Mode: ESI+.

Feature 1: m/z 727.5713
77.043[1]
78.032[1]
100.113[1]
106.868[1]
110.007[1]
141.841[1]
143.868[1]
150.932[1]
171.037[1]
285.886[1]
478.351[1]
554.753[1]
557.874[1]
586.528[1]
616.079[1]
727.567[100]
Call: Not annotated. RT 13.8 min.

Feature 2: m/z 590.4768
348.250[27] [C19H35NNaO3+]
349.254[6]
362.266[2]
590.474[100] [C34H65NNaO5+ (precursor)]
Call: Ion C34H65NNaO5+, likely [M+Na]+ of C34H65NO5; structure open. RT 13.9 min.
Chance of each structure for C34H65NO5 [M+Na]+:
- CC(C)CCCCCCCCCCCC(=O)OC(CCCCCCCCCCCC(C)C)CC(=O)NCC(=O)O 30%
- NAGly 15:0/17:0, CCCCCCCCCCCCCCC(=O)OC(CCCCCCCC)CCCCCCCC(=O)NCC(=O)O 19%
- CCCCCCCCCCCCCCC(CC(=O)NCC(=O)O)OC(=O)CCCCCCCCCCCC(C)C 6%
- something else 45%

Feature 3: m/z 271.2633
57.070[3] [C4H9+]
69.069[4] [C5H9+]
71.085[5] [C5H11+]
81.069[3] [C6H9+]
83.085[5] [C6H11+]
85.101[5] [C6H13+]
89.059[3]
95.085[4] [C7H11+]
97.064[2] [C6H9O+]
97.101[5] [C7H13+]
101.060[2] [C5H9O2+]
103.075[14] [C5H11O2+]
107.085[2] [C8H11+]
109.101[3] [C8H13+]
111.080[4] [C7H11O+]
111.116[2] [C8H15+]
115.075[2] [C6H11O2+]
117.090[9] [C6H13O2+]
121.101[3] [C9H13+]
125.096[3] [C8H13O+]
131.106[4] [C7H15O2+]
135.116[4] [C10H15+]
139.111[2] [C9H15O+]
145.122[2] [C8H17O2+]
149.132[4] [C11H17+]
153.127[2]
161.096[2]
163.147[2]
197.133[2]
211.074[2]
211.112[2]
239.127[2]
243.173[5]
253.159[2]
253.195[2]
271.262[100] [C17H35O2+ (precursor)]
Call: Ion C17H35O2+, likely [M+H]+ of C17H34O2; structure open. RT 14.3 min.
Chance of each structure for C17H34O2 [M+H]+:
- Methyl hexadecanoate, CCCCCCCCCCCCCCCC(=O)OC 14%
- something else 86%

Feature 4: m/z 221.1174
105.069[3] [C8H9+]
107.085[3] [C8H11+]
119.085[5] [C9H11+]
121.101[2] [C9H13+]
123.080[3] [C8H11O+ loss of C5H6O2]
133.100[8] [C10H13+ loss of C3H4O3]
137.059[3] [C8H9O2+ loss of C5H8O]
137.096[3]
143.085[2] [C11H11+ loss of C2H6O3]
147.080[16] [C10H11O+ loss of C3H6O2]
147.116[11] [C11H15+ loss of C2H2O3]
151.075[3] [C9H11O2+ loss of C4H6O]
151.111[2]
161.059[5]
161.095[20] [C11H13O+ loss of C2H4O2]
161.132[14]
165.054[13] [C9H9O3+ loss of C4H8]
165.089[3]
175.075[4] [C11H11O2+ loss of C2H6O]
175.111[7] [C12H15O+ loss of CH2O2]
175.148[9]
177.127[2] [C12H17O+ loss of CO2]
179.070[7] [C10H11O3+ loss of C3H6]
179.106[15] [C11H15O2+ loss of C2H2O]
185.131[4]
189.054[3]
189.090[11]
189.127[3]
193.086[4] [C11H13O3+ loss of C2H4]
193.122[5] [C12H17O2+ loss of CO]
193.158[9]
203.070[5]
203.106[8] [C13H15O2+ loss of H2O]
203.142[13]
203.180[2]
221.116[100] [C13H17O3+ (precursor)]
Call: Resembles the [M+H]+ spectrum of Terrecyclic Acid (C=C1C(=O)CC2C3CCC(C(=O)O)C12CC3(C)C, m/z 249.1485); the precursor differs by -C2H4. Likely C13H16O3, observed as [M+H]+. The formula is firmer than the structure. RT 14.7 min.

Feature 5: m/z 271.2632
57.070[3] [C4H9+]
69.069[4] [C5H9+]
71.085[5] [C5H11+]
73.064[1] [C4H9O+]
81.069[2] [C6H9+]
83.085[5] [C6H11+]
85.101[4] [C6H13+]
89.059[2]
95.085[3] [C7H11+]
97.064[2] [C6H9O+]
97.101[4] [C7H13+]
101.059[1] [C5H9O2+]
103.075[13] [C5H11O2+]
107.085[2] [C8H11+]
109.101[2] [C8H13+]
111.080[2] [C7H11O+]
111.116[2] [C8H15+]
115.075[1] [C6H11O2+]
117.090[8] [C6H13O2+]
121.101[3] [C9H13+]
123.116[1] [C9H15+]
125.096[2] [C8H13O+]
131.106[3] [C7H15O2+]
135.116[3] [C10H15+]
139.111[2] [C9H15O+]
145.122[2] [C8H17O2+]
149.132[3] [C11H17+]
153.127[1]
163.147[2]
167.143[1]
177.163[1]
211.075[2]
219.211[1] [C16H27+ loss of CH8O2]
243.173[2]
253.195[1]
271.263[100] [C17H35O2+ (precursor)]
Call: Ion C17H35O2+, likely [M+H]+ of C17H34O2; structure open. Likely class: Fatty Acyls. RT 14.8 min.
Chance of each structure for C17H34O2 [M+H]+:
- Methyl hexadecanoate, CCCCCCCCCCCCCCCC(=O)OC 14%
- something else 86%

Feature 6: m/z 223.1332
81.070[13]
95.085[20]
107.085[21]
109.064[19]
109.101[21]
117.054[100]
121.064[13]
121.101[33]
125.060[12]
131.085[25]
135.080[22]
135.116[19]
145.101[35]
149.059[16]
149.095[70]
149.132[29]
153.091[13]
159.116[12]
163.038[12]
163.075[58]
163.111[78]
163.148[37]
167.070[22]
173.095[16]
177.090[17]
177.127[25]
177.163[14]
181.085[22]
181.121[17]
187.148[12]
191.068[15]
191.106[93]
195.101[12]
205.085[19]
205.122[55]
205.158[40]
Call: No annotation. RT 14.8 min.

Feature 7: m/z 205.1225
105.069[3]
117.069[5] [C9H9+ loss of C4H8O2]
121.064[3]
121.101[4] [C9H13+ loss of C4H4O2]
131.085[9] [C10H11+ loss of C3H6O2]
135.080[4] [C9H11O+ loss of C4H6O]
135.117[3] [C10H15+ loss of C3H2O2]
145.065[4] [C10H9O+ loss of C3H8O]
145.101[76] [C11H13+ loss of C2H4O2]
147.117[2]
149.059[3] [C9H9O2+ loss of C4H8]
149.096[4] [C10H13O+ loss of C3H4O]
149.132[3]
159.080[4] [C11H11O+ loss of C2H6O]
159.116[17] [C12H15+ loss of CH2O2]
161.095[3]
161.132[3] [C12H17+ loss of CO2]
163.075[18] [C10H11O2+ loss of C3H6]
163.111[5] [C11H15O+ loss of C2H2O]
173.096[5] [C12H13O+ loss of CH4O]
177.090[10] [C11H13O2+ loss of C2H4]
177.127[5] [C12H17O+ loss of CO]
187.074[4]
187.111[8] [C13H15O+ loss of H2O]
187.148[8]
205.121[100] [C13H17O2+ (precursor)]
Call: The ion is C13H17O2+. RT 15.1 min.

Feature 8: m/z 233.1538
72.044[2]
95.085[2] [C7H11+]
117.069[3] [C9H9+]
119.085[3] [C9H11+]
121.100[3] [C9H13+]
131.085[4] [C10H11+]
133.101[3] [C10H13+]
135.116[2] [C10H15+ loss of C5H6O2]
137.059[2] [C8H9O2+ loss of C7H12]
145.101[13] [C11H13+ loss of C4H8O2]
149.096[3] [C10H13O+ loss of C5H8O]
159.080[4] [C11H11O+ loss of C4H10O]
159.116[15] [C12H15+ loss of C3H6O2]
163.075[3] [C10H11O2+ loss of C5H10]
173.059[2]
173.096[48] [C12H13O+ loss of C3H8O]
173.132[12] [C13H17+ loss of C2H4O2]
175.112[2] [C12H15O+ loss of C3H6O]
177.090[14] [C11H13O2+ loss of C4H8]
183.116[2] [C14H15+ loss of CH6O2]
187.111[6] [C13H15O+ loss of C2H6O]
187.147[12] [C14H19+ loss of CH2O2]
189.090[4] [C12H13O2+ loss of C3H8]
191.069[3]
191.106[5] [C12H15O2+ loss of C3H6]
191.142[3] [C13H19O+ loss of C2H2O]
201.090[4]
201.127[8] [C14H17O+ loss of CH4O]
205.085[3]
205.122[15] [C13H17O2+ loss of C2H4]
205.158[4] [C14H21O+ loss of CO]
215.069[6]
215.106[10]
215.142[16] [C15H19O+ loss of H2O]
215.179[5]
233.152[100] [C15H21O2+ (precursor)]
Call: The ion is C15H21O2+. RT 15.1 min.

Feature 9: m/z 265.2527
69.069[3] [C5H9+]
81.069[6] [C6H9+]
83.085[6] [C6H11+]
93.069[2] [C7H9+]
95.085[8] [C7H11+]
97.064[2] [C6H9O+]
97.101[8] [C7H13+]
107.085[4] [C8H11+]
109.101[7] [C8H13+]
111.080[2] [C7H11O+]
111.116[4] [C8H15+]
121.101[6] [C9H13+]
123.116[4] [C9H15+]
135.080[3]
135.116[9] [C10H15+]
137.132[3] [C10H17+]
149.132[7] [C11H17+]
151.148[3] [C11H19+]
163.147[5] [C12H19+]
165.163[2] [C12H21+]
177.163[3] [C13H21+ loss of C5H12O]
187.149[2]
191.106[2]
191.179[4] [C14H23+ loss of C4H10O]
204.138[2]
205.085[2]
205.121[4]
205.159[3]
219.137[3]
223.132[3]
233.117[3]
233.153[3]
247.132[4]
247.168[5]
247.241[22] [C18H31+ loss of H2O]
265.252[100] [C18H33O+ (precursor)]
Call: The ion is C18H33O+. RT 15.2 min.

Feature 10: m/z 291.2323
81.069[9] [C6H9+]
93.069[8] [C7H9+]
95.085[9] [C7H11+]
107.085[11] [C8H11+]
109.101[9] [C8H13+]
121.101[19] [C9H13+]
133.101[9] [C10H13+]
135.116[24] [C10H15+]
145.101[7] [C11H13+]
147.116[10] [C11H15+]
149.096[8] [C10H13O+]
149.132[26] [C11H17+]
161.132[9] [C12H17+]
163.148[16] [C12H19+]
175.111[8] [C12H15O+]
175.148[11] [C13H19+]
189.126[7] [C13H17O+]
217.158[7] [C15H21O+ loss of C4H10O]
217.195[19] [C16H25+ loss of C3H6O2]
231.101[11]
231.137[10]
231.173[9] [C16H23O+ loss of C3H8O]
231.209[7] [C17H27+ loss of C2H4O2]
235.168[7] [C15H23O2+ loss of C4H8]
241.195[11] [C18H25+ loss of CH6O2]
245.116[8]
245.153[9]
245.189[8] [C17H25O+ loss of C2H6O]
249.184[11] [C16H25O2+ loss of C3H6]
259.095[10]
259.133[8]
259.169[7]
259.205[23] [C18H27O+ loss of CH4O]
273.147[11]
273.185[23]
291.231[100] [C19H31O2+ (precursor)]
Call: The ion is C19H31O2+. RT 15.5 min.

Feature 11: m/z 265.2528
69.069[5] [C5H9+]
81.069[7] [C6H9+]
83.085[7] [C6H11+]
95.085[11] [C7H11+]
97.064[3] [C6H9O+]
97.101[9] [C7H13+]
107.085[3] [C8H11+]
109.101[10] [C8H13+]
111.080[3] [C7H11O+]
111.116[6] [C8H15+]
117.054[3]
121.101[8] [C9H13+]
123.116[7] [C9H15+]
135.080[3]
135.116[9] [C10H15+]
137.132[4] [C10H17+]
149.132[8] [C11H17+]
151.147[3] [C11H19+]
163.147[5] [C12H19+]
177.163[3] [C13H21+ loss of C5H12O]
187.111[3]
191.106[4]
191.179[5] [C14H23+ loss of C4H10O]
204.137[3]
205.085[4]
205.121[6]
205.158[4]
219.099[3]
219.138[5]
223.133[3]
233.116[5]
233.152[3]
247.131[6]
247.168[5]
247.241[23] [C18H31+ loss of H2O]
265.252[100] [C18H33O+ (precursor)]
Call: The ion is C18H33O+. Likely class: Fatty Acyls. RT 15.9 min.

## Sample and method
Source given for the study: environmental samples
MS platform: LTQ Orbitrap Elite
Sample metadata: material: seawater or river water; site: Tijuana River; latitude and longitude as deposited: 32.55 N, 117.08 W; setting: river water (Tijuana River); method: LC-MS/MS positive mode, LTQ Orbitrap Elite; extract: PPL solid-phase extraction
Dataset: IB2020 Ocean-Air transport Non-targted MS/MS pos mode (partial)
